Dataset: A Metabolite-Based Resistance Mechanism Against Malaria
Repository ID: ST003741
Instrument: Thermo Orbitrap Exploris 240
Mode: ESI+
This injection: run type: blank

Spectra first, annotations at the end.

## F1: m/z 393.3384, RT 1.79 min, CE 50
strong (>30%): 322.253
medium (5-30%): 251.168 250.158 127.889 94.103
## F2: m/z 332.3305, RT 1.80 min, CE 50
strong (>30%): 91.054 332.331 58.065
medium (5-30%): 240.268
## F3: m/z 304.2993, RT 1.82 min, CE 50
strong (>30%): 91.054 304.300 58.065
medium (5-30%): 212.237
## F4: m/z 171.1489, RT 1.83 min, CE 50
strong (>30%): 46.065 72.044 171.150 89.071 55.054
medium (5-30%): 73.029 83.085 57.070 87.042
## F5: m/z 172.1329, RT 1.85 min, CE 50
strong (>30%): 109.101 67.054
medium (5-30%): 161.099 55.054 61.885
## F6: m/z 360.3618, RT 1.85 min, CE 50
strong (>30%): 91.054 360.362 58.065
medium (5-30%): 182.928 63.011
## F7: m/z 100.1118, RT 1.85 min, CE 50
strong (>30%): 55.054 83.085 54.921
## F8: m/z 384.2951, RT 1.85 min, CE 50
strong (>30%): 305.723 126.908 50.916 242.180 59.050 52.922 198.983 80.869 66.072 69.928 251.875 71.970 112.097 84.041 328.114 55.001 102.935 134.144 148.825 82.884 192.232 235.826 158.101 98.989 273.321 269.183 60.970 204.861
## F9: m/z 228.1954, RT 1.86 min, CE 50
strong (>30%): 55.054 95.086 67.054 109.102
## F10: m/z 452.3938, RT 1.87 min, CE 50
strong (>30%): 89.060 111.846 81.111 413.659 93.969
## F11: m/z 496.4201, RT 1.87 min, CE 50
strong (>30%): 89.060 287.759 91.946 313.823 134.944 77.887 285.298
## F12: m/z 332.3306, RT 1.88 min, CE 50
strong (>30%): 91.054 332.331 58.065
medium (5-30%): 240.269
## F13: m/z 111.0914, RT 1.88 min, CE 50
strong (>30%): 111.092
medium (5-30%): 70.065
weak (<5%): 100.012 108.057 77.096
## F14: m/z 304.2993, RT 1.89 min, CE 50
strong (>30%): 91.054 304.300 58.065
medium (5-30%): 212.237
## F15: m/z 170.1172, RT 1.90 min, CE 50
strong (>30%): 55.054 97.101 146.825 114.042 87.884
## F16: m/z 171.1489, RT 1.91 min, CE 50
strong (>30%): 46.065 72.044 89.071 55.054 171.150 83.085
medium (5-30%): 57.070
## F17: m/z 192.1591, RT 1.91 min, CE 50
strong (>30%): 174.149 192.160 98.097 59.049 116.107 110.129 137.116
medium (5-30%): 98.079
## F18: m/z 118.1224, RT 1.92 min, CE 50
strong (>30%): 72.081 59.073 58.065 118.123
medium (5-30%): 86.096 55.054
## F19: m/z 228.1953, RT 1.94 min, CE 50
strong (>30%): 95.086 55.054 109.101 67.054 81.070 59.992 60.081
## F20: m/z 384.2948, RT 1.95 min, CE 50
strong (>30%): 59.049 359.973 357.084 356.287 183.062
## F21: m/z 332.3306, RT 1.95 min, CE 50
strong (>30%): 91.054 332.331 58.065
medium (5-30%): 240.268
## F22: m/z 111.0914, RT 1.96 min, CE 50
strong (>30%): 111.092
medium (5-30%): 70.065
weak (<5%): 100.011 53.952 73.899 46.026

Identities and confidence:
F1 (393.3384): No annotation.
F2 (332.3305): [M]+ of C23H42N: Benzyl-dimethyl-tetradecylammonium, CCCCCCCCCCCCCC[N+](C)(C)Cc1ccccc1, or an isomer much like it. Likely class: Benzene and substituted derivatives.
Assigned peaks: 58.065: C3H8N+; 91.054: C7H7+; 240.268: C16H34N+ (loss of C7H8); 332.331: precursor
Candidates for C23H42N [M]+, with the chance of each: Benzyl-dimethyl-tetradecylammonium, CCCCCCCCCCCCCC[N+](C)(C)Cc1ccccc1 (97%); other (3%)
F3 (304.2993): [M]+ of C21H38N: Benzododecinium, CCCCCCCCCCCC[N+](C)(C)Cc1ccccc1, or an isomer much like it. Likely class: Benzene and substituted derivatives.
Assigned peaks: 58.065: C3H8N+; 91.054: C7H7+; 212.237: C14H30N+ (loss of C7H8); 304.300: precursor
Candidates for C21H38N [M]+, with the chance of each: Benzododecinium, CCCCCCCCCCCC[N+](C)(C)Cc1ccccc1 (97%); other (3%)
F4 (171.1489): Best structure, with high confidence: 3-Cyclohexyl-1,1-dimethylurea, CN(C)C(=O)NC1CCCCC1 (C9H18N2O, [M+H]+). Likely class: Organic carbonic acids and derivatives. (p = 0.91).
Assigned peaks: 46.065: C2H8N+ (loss of C7H11NO); 55.054: C4H7+ (loss of C5H12N2O); 57.070: C4H9+ (loss of C5H10N2O); 72.044: C3H6NO+ (loss of C6H13N); 83.085: C6H11+ (loss of C3H8N2O); 89.071: C3H9N2O+ (loss of C6H10); 171.150: precursor
Candidates for C9H18N2O [M+H]+, with the chance of each: 3-Cyclohexyl-1,1-dimethylurea, CN(C)C(=O)NC1CCCCC1 (91%); other (9%)
F5 (172.1329): The ion is C9H18NO2+.
Assigned peaks: 55.054: C4H7+ (loss of C5H11NO2); 67.054: C5H7+ (loss of C4H11NO2); 109.101: C8H13+ (loss of CH5NO2)
F6 (360.3618): The ion is C25H46N+. Likely class: Benzene and substituted derivatives. (p = 1.00).
Assigned peaks: 58.065: C3H8N+; 91.054: C7H7+; 360.362: precursor
F7 (100.1118): The ion is C6H14N+. (p = 1.00).
Assigned peaks: 55.054: C4H7+ (loss of C2H7N); 83.085: C6H11+ (loss of NH3)
F8 (384.2951): No confident match or formula.
F9 (228.1954): The ion is C13H26NO2+.
Assigned peaks: 55.054: C4H7+ (loss of C9H19NO2); 67.054: C5H7+ (loss of C8H19NO2); 95.086: C7H11+ (loss of C6H15NO2); 109.102: C8H13+ (loss of C5H13NO2)
F10 (452.3938): Unknown.
F11 (496.4201): No confident match or formula.
F12 (332.3306): [M]+ of C23H42N: Benzyl-dimethyl-tetradecylammonium, CCCCCCCCCCCCCC[N+](C)(C)Cc1ccccc1, or an isomer much like it. Likely class: Benzene and substituted derivatives.
Assigned peaks: 58.065: C3H8N+; 91.054: C7H7+; 240.269: C16H34N+ (loss of C7H8); 332.331: precursor
Candidates for C23H42N [M]+, with the chance of each: Benzyl-dimethyl-tetradecylammonium, CCCCCCCCCCCCCC[N+](C)(C)Cc1ccccc1 (97%); other (3%)
F13 (111.0914): The ion is C6H11N2+.
Assigned peaks: 70.065: C4H8N+ (loss of C2H3N); 111.092: precursor
F14 (304.2993): The ion is C21H38N+. Likely class: Benzene and substituted derivatives. (p = 1.00).
Assigned peaks: 58.065: C3H8N+; 91.054: C7H7+; 212.237: C14H30N+ (loss of C7H8); 304.300: precursor
F15 (170.1172): The ion is C9H16NO2+. (p = 0.98).
Assigned peaks: 55.054: C4H7+ (loss of C5H9NO2); 97.101: C7H13+ (loss of C2H3NO2)
F16 (171.1489): Best structure, with high confidence: 3-Cyclohexyl-1,1-dimethylurea, CN(C)C(=O)NC1CCCCC1 (C9H18N2O, [M+H]+). Likely class: Organic carbonic acids and derivatives. (p = 0.92).
Assigned peaks: 46.065: C2H8N+ (loss of C7H11NO); 55.054: C4H7+ (loss of C5H12N2O); 57.070: C4H9+ (loss of C5H10N2O); 72.044: C3H6NO+ (loss of C6H13N); 83.085: C6H11+ (loss of C3H8N2O); 89.071: C3H9N2O+ (loss of C6H10); 171.150: precursor
Candidates for C9H18N2O [M+H]+, with the chance of each: 3-Cyclohexyl-1,1-dimethylurea, CN(C)C(=O)NC1CCCCC1 (92%); other (8%)
F17 (192.1591): Ion C9H22NO3+, likely [M+H]+ of C9H21NO3; structure open.
Assigned peaks: 59.049: C3H7O+ (loss of C6H15NO2); 98.097: C6H12N+ (loss of C3H10O3); 116.107: C6H14NO+ (loss of C3H8O2); 174.149: C9H20NO2+ (loss of H2O); 192.160: precursor
Candidates for C9H21NO3 [M+H]+, with the chance of each: Triisopropanolamine, CC(O)CN(CC(C)O)CC(C)O (10%); other (90%)
F18 (118.1224): The ion is C6H16NO+. Likely class: Organonitrogen compounds. (p = 1.00).
Assigned peaks: 55.054: C4H7+ (loss of C2H9NO); 58.065: C3H8N+ (loss of C3H8O); 72.081: C4H10N+ (loss of C2H6O); 86.096: C5H12N+ (loss of CH4O); 118.123: precursor
Candidates for C6H16NO [M]+, with the chance of each: 2-methylcholine, CC(O)C[N+](C)(C)C (10%); other (90%)
F19 (228.1953): The ion is C13H26NO2+.
Assigned peaks: 55.054: C4H7+ (loss of C9H19NO2); 60.081: C3H10N+ (loss of C10H16O2); 67.054: C5H7+ (loss of C8H19NO2); 81.070: C6H9+ (loss of C7H17NO2); 95.086: C7H11+ (loss of C6H15NO2); 109.101: C8H13+ (loss of C5H13NO2)
F20 (384.2948): No annotation.
F21 (332.3306): [M]+ of C23H42N: Benzyl-dimethyl-tetradecylammonium, CCCCCCCCCCCCCC[N+](C)(C)Cc1ccccc1, or an isomer much like it. Likely class: Benzene and substituted derivatives.
Assigned peaks: 58.065: C3H8N+; 91.054: C7H7+; 240.268: C16H34N+ (loss of C7H8); 332.331: precursor
Candidates for C23H42N [M]+, with the chance of each: Benzyl-dimethyl-tetradecylammonium, CCCCCCCCCCCCCC[N+](C)(C)Cc1ccccc1 (97%); other (3%)
F22 (111.0914): The ion is C6H11N2+.
Assigned peaks: 70.065: C4H8N+ (loss of C2H3N); 111.092: precursor
